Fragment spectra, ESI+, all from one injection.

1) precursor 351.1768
86.0966:9[C5H12N+] 132.1019:7[C6H14NO2+] 150.0915:28[C9H12NO+] 154.0865:4 168.0657:14[C8H10NO3+] 180.1023:5[C10H14NO2+] 182.1177:8[C10H16NO2+] 189.1235:16[C8H17N2O3+] 198.1126:8[C10H16NO3+] 216.0897:3 216.1234:15[C10H18NO4+] 221.1290:4 249.1239:3 267.1339:100[C13H19N2O4+ (loss of CH8O4)] 279.1331:3 297.1443:20[C14H21N2O5+ (loss of 3 H2O)] 315.1547:32[C14H23N2O6+ (loss of 2 H2O)] 333.1656:16[C14H25N2O7+ (loss of H2O)]
Interpretation: Likely formula C14H26N2O8 ([M+H]+, ion C14H27N2O8+). Confidence 0.96. tR 0.7 min.

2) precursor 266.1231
84.0445:22[C4H6NO+] 87.0442:51[C4H7O2+] 98.0601:41[C5H8NO+] 116.0707:27[C5H10NO2+] 130.0499:27[C5H8NO3+] 144.0655:13[C6H10NO3+] 152.0709:10[C8H10NO2+] 170.0811:25[C8H12NO3+ (loss of C2H8O4)] 188.0922:7[C8H14NO4+ (loss of C2H6O3)] 198.0761:44[C9H12NO4+ (loss of CH8O3)] 202.1079:8[C9H16NO4+ (loss of CH2O2 + H2O)] 212.0919:11[C10H14NO4+ (loss of 3 H2O)] 216.0870:100[C9H14NO5+ (loss of CH6O2)] 216.1192:12 230.1025:44[C10H16NO5+ (loss of 2 H2O)] 234.0974:56[C9H16NO6+ (loss of CH4O)] 248.1131:91[C10H18NO6+ (loss of H2O)] 266.1245:23[precursor]
Interpretation: The ion is C10H20NO7+. Confidence 1.00. tR 0.6 min.

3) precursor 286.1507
85.0286:12[C4H5O2+] 87.0441:3 97.0285:6[C5H5O2+] 103.0392:3 115.0390:35[C5H7O3+] 125.0234:7[C6H5O3+] 133.0495:100[C5H9O4+] 156.0291:2 179.0551:40 194.0451:4 222.0399:7 240.0507:3 250.0345:3 251.1126:31[C10H19O7+ (loss of H2O + NH3)] 268.0452:4
Interpretation: Likely formula C10H20O8 ([M+NH4]+, ion C10H24NO8+). Confidence 0.97. tR 0.7 min.

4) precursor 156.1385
82.0652:14[C5H8N+ (loss of C4H10O)] 84.0447:4[C4H6NO+ (loss of C5H12)] 84.0809:9[C5H10N+ (loss of C4H8O)] 85.0889:20 86.0603:4[C4H8NO+ (loss of C5H10)] 86.0966:10[C5H12N+ (loss of C4H6O)] 88.0758:23[C4H10NO+ (loss of C5H8)] 96.0442:3 96.0808:4[C6H10N+ (loss of C3H8O)] 100.0758:21[C5H10NO+ (loss of C4H8)] 110.0601:10 114.0547:4 114.0914:3[C6H12NO+ (loss of C3H6)] 128.0344:8 128.0702:4 136.1120:3 138.1279:12[C9H16N+ (loss of H2O)] 156.1385:100[precursor]
Interpretation: The ion is C9H18NO+. Confidence 0.99. tR 1.5 min.

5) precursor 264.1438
86.0954:16 87.0430:5 98.0953:6 114.0548:4[C5H8NO2+] 118.0863:7 131.0579:9 132.1018:5[C6H14NO2+] 140.1072:5[C8H14NO+] 144.1019:10[C7H14NO2+] 164.1069:6[C10H14NO+] 182.1176:41[C10H16NO2+ (loss of CH6O4)] 186.1122:8[C9H16NO3+ (loss of C2H6O3)] 200.1281:100[C10H18NO3+ (loss of CH2O2 + H2O)] 210.1128:7[C11H16NO3+ (loss of 3 H2O)] 218.1389:40[C10H20NO4+ (loss of CH2O2)] 228.1233:72[C11H18NO4+ (loss of 2 H2O)] 246.1336:75[C11H20NO5+ (loss of H2O)] 264.1457:20[precursor]
Interpretation: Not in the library, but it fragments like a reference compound (CC(C)CC(NC(C=O)C(O)C(O)C(O)CO)C(=O)O) offset by -30.0106 = -CH2O. That gives C11H21NO6 ([M+H]+). The formula is firmer than the structure. tR 0.8 min.

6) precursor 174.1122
79.0545:2 82.0653:5[C5H8N+ (loss of C3H8O3)] 84.0445:14[C4H6NO+ (loss of C4H10O2)] 86.0965:4 87.0998:3 94.0652:11[C6H8N+ (loss of C2H8O3)] 96.0808:25[C6H10N+ (loss of C2H6O3)] 102.0550:8[C4H8NO2+ (loss of C4H8O)] 110.0601:5[C6H8NO+ (loss of C2H8O2)] 110.0965:3 114.0551:5[C5H8NO2+ (loss of C3H8O)] 114.0914:9[C6H12NO+ (loss of C2H4O2)] 124.0757:3 128.0707:13[C6H10NO2+ (loss of C2H6O)] 128.1070:100[C7H14NO+ (loss of CH2O2)] 146.1176:12[C7H16NO2+ (loss of CO)] 156.0656:43 174.1122:15[precursor]
Interpretation: The ion is C8H16NO3+. Possibly formed in the source. Confidence 1.00. tR 0.7 min.

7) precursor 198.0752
82.0652:6[C5H8N+] 84.0810:8[C5H10N+] 85.0285:13[C4H5O2+] 87.0441:3[C4H7O2+] 97.0284:3[C5H5O2+] 110.0601:43[C6H8NO+ (loss of C3H4O3)] 127.0393:5[C6H7O3+ (loss of C3H5NO)] 138.0548:9[C7H8NO2+ (loss of C2H4O2)] 142.0863:12[C7H12NO2+ (loss of C2O2)] 145.0493:6[C6H9O4+ (loss of C3H3N)] 148.0397:3[C8H6NO2+ (loss of CH6O2)] 152.0711:4[C8H10NO2+ (loss of CH2O2)] 166.0493:4[C8H8NO3+ (loss of CH4O)] 166.0974:4 170.0814:8[C8H12NO3+ (loss of CO)] 180.0655:27[C9H10NO3+ (loss of H2O)] 180.0997:5 198.0756:100[precursor]
Interpretation: Ion C9H12NO4+; neutral C9H11NO4, RDBE 5; structure open. tR 1.2 min.

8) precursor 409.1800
86.0966:15[C5H12N+] 132.1018:9[C6H14NO2+] 148.0607:9[C5H10NO4+] 150.0914:31[C9H12NO+] 164.1071:7[C10H14NO+] 180.1018:6[C10H14NO2+] 182.1181:10[C10H16NO2+] 198.1120:7[C10H16NO3+] 216.0866:5[C9H14NO5+] 216.1232:16[C10H18NO4+] 226.0709:8 247.1290:12[C10H19N2O5+] 307.1288:5[C15H19N2O5+] 325.1391:100[C15H21N2O6+ (loss of CH8O4)] 355.1497:20[C16H23N2O7+ (loss of 3 H2O)] 373.1604:45[C16H25N2O8+ (loss of 2 H2O)] 377.1044:5 391.1713:13[C16H27N2O9+ (loss of H2O)]
Interpretation: Likely formula C16H28N2O10 ([M+H]+, ion C16H29N2O10+). Confidence 0.96. tR 0.8 min.
Ranked candidates for C16H28N2O10 [M+H]+: 11% N-(1-deoxyfructos-1-yl)-valyl-glutamate, CC(C)C(NCC1(O)OCC(O)C(O)C1O)C(=O)NC(CCC(=O)O)C(=O)O; 3% N-(1-deoxyfructos-1-yl)-isoleucyl-aspartate, CCC(C)C(NCC1(O)OCC(O)C(O)C1O)C(=O)NC(CC(=O)O)C(=O)O; 3% CC(C)C(NCC(=O)C(O)C(O)C(O)CO)C(=O)NC(CCC(=O)O)C(=O)O (in silico); 83% not listed

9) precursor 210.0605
97.0285:3 103.0389:3 111.0077:4[C5H3O3+ (loss of CH9NO4)] 113.0231:2 127.0389:6 129.0182:100[C5H5O4+ (loss of CH7NO3)] 139.0026:22 143.0339:2 144.0655:4 147.0288:49[C5H7O5+ (loss of CH5NO2)] 157.0133:46[C6H5O5+ (loss of 2 H2O + NH3)] 157.0494:7 175.0238:12[C6H7O6+ (loss of H2O + NH3)] 175.0600:5 192.0661:2 193.0344:4[C6H9O7+ (loss of NH3)]
Interpretation: C6H8O7, seen as [M+NH4]+. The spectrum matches Citric acid, O=C(O)CC(O)(CC(=O)O)C(=O)O (MSI level 2). tR 0.6 min.

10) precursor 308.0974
84.0446:49[C4H6NO+] 98.0601:19[C5H8NO+] 111.0441:78[C6H7O2+] 116.0707:44[C5H10NO2+] 158.0813:23[C7H12NO3+] 166.0499:20[C8H8NO3+] 170.0812:18[C8H12NO3+] 186.0762:24[C8H12NO4+] 198.0761:18[C9H12NO4+] 199.0839:20[C9H13NO4+•] 212.0553:20[C9H10NO5+ (loss of C2H8O4)] 216.0868:25[C9H14NO5+ (loss of C2H4O4)] 226.0713:22[C10H12NO5+ (loss of CH6O4)] 228.0868:45[C10H14NO5+ (loss of CH4O4)] 244.0816:32[C10H14NO6+ (loss of CH2O2 + H2O)] 272.0762:34[C11H14NO7+ (loss of 2 H2O)] 290.0869:100[C11H16NO8+ (loss of H2O)] 308.0959:36[precursor]
Interpretation: The ion is C11H18NO9+. Confidence 0.99. tR 1.5 min.

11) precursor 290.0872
84.0446:55[C4H6NO+] 111.0443:27[C6H7O2+] 126.0550:14[C6H8NO2+] 130.0501:12[C5H8NO3+] 138.0549:27[C7H8NO2+] 156.0659:18[C7H10NO3+] 166.0499:19[C8H8NO3+] 168.0658:12[C8H10NO3+] 184.0606:29[C8H10NO4+] 194.0447:15[C9H8NO4+ (loss of C2H8O4)] 212.0551:25[C9H10NO5+ (loss of C2H6O3)] 216.0866:38[C9H14NO5+ (loss of C2H2O3)] 226.0716:23[C10H12NO5+ (loss of CH2O2 + H2O)] 228.0866:47[C10H14NO5+ (loss of CH2O3)] 230.0660:24[C9H12NO6+ (loss of C2H4O2)] 244.0816:63[C10H14NO6+ (loss of CH2O2)] 246.0612:13[C9H12NO7+ (loss of C2H4O)] 290.0870:100[precursor]
Interpretation: Ion formula probably C11H16NO8+. Confidence 0.79. tR 1.5 min.

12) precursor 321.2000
86.0966:8[C5H12N+] 96.0444:5[C5H6NO+] 111.0442:12[C6H7O2+] 128.1071:7[C7H14NO+] 129.0546:13[C6H9O3+] 152.1068:5[C9H14NO+] 157.0134:4 166.1226:8[C10H16NO+] 180.1020:6 183.1498:8[C10H19N2O+] 194.1174:7[C11H16NO2+] 211.1444:8[C11H19N2O2+] 225.1600:100[C12H21N2O2+ (loss of C2H8O4)] 239.1393:5[C12H19N2O3+ (loss of C2H10O3)] 253.1548:21[C13H21N2O3+ (loss of CH8O3)] 271.1654:10[C13H23N2O4+ (loss of CH6O2)] 289.1750:7[C13H25N2O5+ (loss of CH4O)] 303.1906:7[C14H27N2O5+ (loss of H2O)]
Interpretation: Likely formula C14H28N2O6 ([M+H]+, ion C14H29N2O6+). Confidence 0.93. tR 0.9 min.

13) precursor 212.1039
87.0441:2[C4H7O2+] 96.0807:2[C6H10N+] 108.0443:2 125.0709:13[C6H9N2O+ (loss of C3H5NO2)] 126.0549:2[C6H8NO2+ (loss of C3H6N2O)] 138.1024:1 142.0862:1 153.0658:5[C7H9N2O2+ (loss of C2H5NO)] 166.0976:2[C8H12N3O+ (loss of CH2O2)] 184.1080:21[C8H14N3O2+ (loss of CO)] 194.0811:2 195.0763:44[C9H11N2O3+ (loss of NH3)] 212.1032:100[precursor]
Interpretation: The ion is C9H14N3O3+. Confidence 1.00. tR 0.8 min.

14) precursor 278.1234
84.0810:40[C5H10N+] 98.0964:4 102.0914:9[C5H12NO+] 130.0863:25[C6H12NO2+] 167.0558:2 214.0713:8[C9H12NO5+ (loss of C2H8O2)] 214.1071:10[C10H16NO4+ (loss of CH2O2 + H2O)] 232.1181:100[C10H18NO5+ (loss of CH2O2)] 246.0974:2 260.1132:12[C11H18NO6+ (loss of H2O)] 278.1228:15[precursor]
Interpretation: Likely formula C11H19NO7 ([M+H]+, ion C11H20NO7+). Confidence 0.95. tR 1.3 min.

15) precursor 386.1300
81.0338:30[C5H5O+] 85.0285:64[C4H5O2+] 86.0966:45 97.0285:71[C5H5O2+] 99.0440:24[C5H7O2+] 109.0286:26[C6H5O2+] 117.0546:17[C5H9O3+] 118.0864:20 127.0389:100[C6H7O3+] 132.1019:65 143.0340:29[C6H7O4+] 145.0496:84[C6H9O4+] 153.0184:27[C7H5O4+] 171.0288:98[C7H7O5+] 189.0395:18[C7H9O6+] 297.0600:16[C13H13O8+ (loss of H11NO4)] 315.0708:41[C13H15O9+ (loss of H9NO3)] 333.0822:24[C13H17O10+ (loss of 2 H2O + NH3)]
Interpretation: The ion is C13H24NO12+. Confidence 0.99. tR 0.7 min.

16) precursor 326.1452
81.0337:2 83.0493:3 85.0285:11[C4H5O2+] 97.0285:6[C5H5O2+] 99.0441:4 109.0284:3 111.0441:9[C6H7O2+] 127.0390:11[C6H7O3+] 129.0546:100[C6H9O3+] 145.0496:11[C6H9O4+] 273.0966:6[C12H17O7+ (loss of 2 H2O + NH3)] 291.1069:3
Interpretation: Likely formula C12H20O9 ([M+NH4]+, ion C12H24NO9+). Confidence 0.99. tR 0.9 min.

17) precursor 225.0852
81.0337:2[C5H5O+] 97.0282:2[C5H5O2+] 107.0841:1 112.0368:9[C3H7NNaO2+] 151.0870:3[C8H11N2O+ (loss of H3NaO3)] 154.0475:21[C5H9NNaO3+ (loss of C3H5NO)] 166.0863:6 197.0920:3 207.1128:6 225.0849:100[precursor]
Interpretation: Likely formula C8H14N2O4 ([M+Na]+, ion C8H14N2NaO4+). Confidence 0.93. tR 1.1 min.
Ranked candidates for C8H14N2O4 [M+Na]+: 12% Hydroxyprolyl-Alanine, CC(NC(=O)C1CC(O)CN1)C(=O)O; 12% 2-[[(2S)-2-acetamidopropanoyl]amino]propanoic acid, CC(=O)NC(C)C(=O)NC(C)C(=O)O; 76% not listed

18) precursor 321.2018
83.0493:5[C5H7O+] 86.0964:8[C5H12N+] 111.0440:23[C6H7O2+] 128.1069:8[C7H14NO+] 129.0546:31[C6H9O3+] 152.1070:7[C9H14NO+] 157.0134:7[C6H5O5+] 166.1227:7[C10H16NO+] 180.1021:12 183.1492:7[C10H19N2O+] 194.1174:9[C11H16NO2+] 211.1448:7[C11H19N2O2+] 225.1600:100[C12H21N2O2+ (loss of C2H8O4)] 239.1398:11[C12H19N2O3+ (loss of C2H10O3)] 253.1545:23[C13H21N2O3+ (loss of CH8O3)] 271.1647:11[C13H23N2O4+ (loss of CH6O2)] 289.1756:10[C13H25N2O5+ (loss of CH4O)] 303.1915:7[C14H27N2O5+ (loss of H2O)]
Interpretation: Likely formula C14H28N2O6 ([M+H]+, ion C14H29N2O6+). Confidence 0.93. tR 1.3 min.

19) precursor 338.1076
83.0495:7[C5H7O+] 85.0285:25[C4H5O2+] 97.0285:13[C5H5O2+] 111.0441:37[C6H7O2+] 127.0390:24[C6H7O3+] 129.0546:100[C6H9O3+] 141.0182:31[C6H5O4+] 145.0496:17[C6H9O4+] 157.0132:24[C6H5O5+] 159.0288:20[C6H7O5+] 175.0243:8[C6H7O6+] 176.0659:16 183.0650:8[C9H11O4+] 257.0653:8[C11H13O7+ (loss of CH7NO3)] 267.0499:9[C12H11O7+ (loss of H9NO3)] 276.1069:8[C11H18NO7+ (loss of CH2O3)] 285.0603:36[C12H13O8+ (loss of 2 H2O + NH3)] 303.0710:34[C12H15O9+ (loss of H2O + NH3)]
Interpretation: The ion is C12H20NO10+. Confidence 1.00. tR 1.0 min.

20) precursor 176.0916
80.0496:6[C5H6N+ (loss of C2H8O4)] 83.0493:100[C5H7O+ (loss of C2H7NO3)] 84.0445:54[C4H6NO+ (loss of C3H8O3)] 88.0394:13[C3H6NO2+ (loss of C4H8O2)] 98.0601:55[C5H8NO+ (loss of C2H6O3)] 102.0550:79[C4H8NO2+ (loss of C3H6O2)] 112.0758:7[C6H10NO+ (loss of CH2O2 + H2O)] 113.0598:5[C6H9O2+ (loss of CH5NO2)] 116.0706:78[C5H10NO2+ (loss of C2H4O2)] 118.0862:7[C5H12NO2+ (loss of C2H2O2)] 126.0551:16[C6H8NO2+ (loss of CH6O2)] 130.0863:37[C6H12NO2+ (loss of CH2O2)] 134.0811:38[C5H12NO3+ (loss of C2H2O)] 140.0706:6[C7H10NO2+ (loss of 2 H2O)] 144.0656:54[C6H10NO3+ (loss of CH4O)] 158.0813:72[C7H12NO3+ (loss of H2O)] 159.0653:10[C7H11O4+ (loss of NH3)] 176.0927:9[precursor]
Interpretation: The ion is C7H14NO4+. Confidence 1.00. tR 0.9 min.

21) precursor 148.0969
85.0650:100[C5H9O+ (loss of CH5NO2)] 88.9527:2 113.0598:57[C6H9O2+ (loss of H2O + NH3)] 131.0704:21[C6H11O3+ (loss of NH3)]
Interpretation: The ion is C6H14NO3+. Confidence 1.00. tR 1.4 min.

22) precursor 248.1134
86.0602:11[C4H8NO+] 86.0965:11[C5H12N+] 90.9478:10 100.0758:33[C5H10NO+] 112.0757:15[C6H10NO+] 114.0550:9[C5H8NO2+] 129.0548:14[C6H9O3+] 138.0548:17[C7H8NO2+] 142.0501:17[C6H8NO3+] 156.0655:39[C7H10NO3+ (loss of C3H8O3)] 166.0499:51[C8H8NO3+ (loss of C2H10O3)] 170.0814:14[C8H12NO3+ (loss of C2H6O3)] 184.0604:11[C8H10NO4+ (loss of C2H8O2)] 198.0762:38[C9H12NO4+ (loss of CH6O2)] 202.1430:11 216.0872:100[C9H14NO5+ (loss of CH4O)] 230.1012:10 248.1125:34[precursor]
Interpretation: Likely formula C10H17NO6 ([M+H]+, ion C10H18NO6+). Confidence 0.95. tR 1.3 min.

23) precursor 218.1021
90.0550:10 94.0652:5 98.0601:9 108.0808:5 111.0442:8 112.0757:6[C6H10NO+] 126.0914:21[C7H12NO+ (loss of C2H4O4)] 127.0628:9 129.0546:6 144.0656:12 145.0736:5 154.0863:90[C8H12NO2+ (loss of CH2O2 + H2O)] 158.0815:7[C7H12NO3+ (loss of C2H4O2)] 172.0608:12[C7H10NO4+ (loss of C2H6O)] 172.0969:100[C8H14NO3+ (loss of CH2O2)] 182.0812:7 200.0917:32[C9H14NO4+ (loss of H2O)] 218.1028:43[precursor]
Interpretation: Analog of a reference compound (CCNC(CCC(=O)O)C(=O)O); mass difference +42.0106, +C2H2O. That gives C9H15NO5 ([M+H]+). The scaffold is a hypothesis. tR 0.6 min.

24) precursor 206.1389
86.0600:4 86.0965:33[C5H12N+] 93.0699:4 100.1121:9[C6H14N+] 108.0809:4 110.0965:20[C7H12N+ (loss of C2H8O4)] 111.0442:2 128.0705:3 128.1070:97[C7H14NO+ (loss of C2H6O3)] 132.0655:3 142.1227:100[C8H16NO+ (loss of CH2O2 + H2O)] 146.1175:4 160.1333:31[C8H18NO2+ (loss of CH2O2)] 174.1126:34[C8H16NO3+ (loss of CH4O)] 188.0921:2 188.1281:60[C9H18NO3+ (loss of H2O)]
Interpretation: Likely formula C9H19NO4 ([M+H]+, ion C9H20NO4+). Class: Carboxylic acids and derivatives. Confidence 0.99. tR 1.2 min.
Ranked candidates for C9H19NO4 [M+H]+: 24% CC(C)CC(NC(C)C(O)O)C(=O)O; 76% not listed

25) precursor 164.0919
83.0493:11[C5H7O+ (loss of CH7NO3)] 87.0442:3 101.0599:3 111.0441:23[C6H7O2+ (loss of 2 H2O + NH3)] 129.0546:100[C6H9O3+ (loss of H2O + NH3)] 140.0342:2 146.0714:3
Interpretation: The ion is C6H14NO4+. Confidence 1.00. tR 1.1 min.

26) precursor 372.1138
81.0337:35[C5H5O+] 85.0286:68[C4H5O2+] 97.0285:75[C5H5O2+] 99.0079:9[C4H3O3+] 99.0441:35[C5H7O2+] 101.0233:12[C4H5O3+] 109.0285:25[C6H5O2+] 113.0233:22[C5H5O3+] 117.0547:20[C5H9O3+] 118.0862:11 127.0390:100[C6H7O3+] 129.0182:34[C5H5O4+] 145.0496:100[C6H9O4+] 157.0133:62[C6H5O5+] 175.0238:27[C6H7O6+] 283.0447:12[C12H11O8+ (loss of H11NO4)] 301.0549:47[C12H13O9+ (loss of H9NO3)] 319.0660:49[C12H15O10+ (loss of 2 H2O + NH3)]
Interpretation: Likely formula C12H18O12 ([M+NH4]+, ion C12H22NO12+). Confidence 0.97. tR 0.6 min.
Ranked candidates for C12H18O12 [M+NH4]+: 8% O=CC(O)C(O)C(O)C(O)COC(=O)CC(O)(CC(=O)O)C(=O)O; 3% O=C(O)CC(O)(CC(=O)OCC1OC(O)C(O)C(O)C1O)C(=O)O (in silico); 89% not listed

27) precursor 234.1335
86.0966:24[C5H12N+] 88.0394:35[C3H6NO2+] 101.0598:9[C5H9O2+] 102.0551:12[C4H8NO2+] 116.0705:8[C5H10NO2+] 116.1071:6[C6H14NO+] 128.1071:25[C7H14NO+] 132.1019:21[C6H14NO2+] 142.0499:7 144.1020:27[C7H14NO2+ (loss of C3H6O3)] 152.1071:14[C9H14NO+ (loss of CH6O4)] 170.1178:17[C9H16NO2+ (loss of CH2O2 + H2O)] 174.1126:18[C8H16NO3+ (loss of C2H4O2)] 188.0937:6 188.1281:100[C9H18NO3+ (loss of CH2O2)] 198.1125:25[C10H16NO3+ (loss of 2 H2O)] 216.1235:9[C10H18NO4+ (loss of H2O)] 234.1334:28[precursor]
Interpretation: Likely formula C10H19NO5 ([M+H]+, ion C10H20NO5+). Class: Carboxylic acids and derivatives. Confidence 0.94. tR 0.9 min.
Ranked candidates for C10H19NO5 [M+H]+: 16% CC(C)CC(NCC(O)CC(=O)O)C(=O)O (in silico); 11% CC(C)CC(NCCC(O)C(=O)O)C(=O)O; 73% not listed

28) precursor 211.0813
81.0337:14[C5H5O+] 83.0493:6[C5H7O+] 85.0285:34[C4H5O2+] 87.0442:13[C4H7O2+] 97.0285:31[C5H5O2+] 103.0390:6[C4H7O3+] 111.0441:61[C6H7O2+] 115.0390:100[C5H7O3+ (loss of C2H8O4)] 125.0233:13[C6H5O3+ (loss of CH10O4)] 127.0390:9[C6H7O3+ (loss of CH8O4)] 129.0546:5[C6H9O3+ (loss of CH6O4)] 133.0495:84[C5H9O4+ (loss of C2H6O3)] 139.0389:61[C7H7O3+ (loss of H8O4)] 143.0339:4 157.0496:7[C7H9O4+ (loss of 3 H2O)] 161.0445:5[C6H9O5+ (loss of CH6O2)] 179.0550:5[C6H11O6+ (loss of CH4O)] 193.0707:4
Interpretation: Likely formula C7H14O7 ([M+H]+, ion C7H15O7+). Confidence 0.99. tR 0.5 min.
Ranked candidates for C7H14O7 [M+H]+: 21% methyl 2,3,4,5,6-pentahydroxyhexanoate, COC(=O)C(O)C(O)C(O)C(O)CO; 79% not listed

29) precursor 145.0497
81.0337:32[C5H5O+ (loss of CH2O2 + H2O)] 83.0493:27[C5H7O+ (loss of CH2O3)] 84.9598:10 85.0286:100[C4H5O2+ (loss of C2H4O2)] 85.9633:3 89.0236:2 95.0129:3 97.0286:11[C5H5O2+ (loss of CH4O2)] 99.0441:47[C5H7O2+ (loss of CH2O2)] 99.0634:6 101.0233:4 109.0287:9[C6H5O2+ (loss of 2 H2O)] 113.0234:3 121.9664:4 122.0194:5 127.0390:96[C6H7O3+ (loss of H2O)] 145.0507:59[precursor]
Interpretation: The ion is C6H9O4+. Confidence 1.00. tR 1.4 min.

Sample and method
Organism or sample type: Serratia plymuthica
MS platform: Q-Exactive
Preparation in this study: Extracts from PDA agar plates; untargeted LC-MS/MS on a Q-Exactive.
This injection: treatment: monoculture; medium: PDA agar
Title: Fusarium - Serratia Interaction
Tags: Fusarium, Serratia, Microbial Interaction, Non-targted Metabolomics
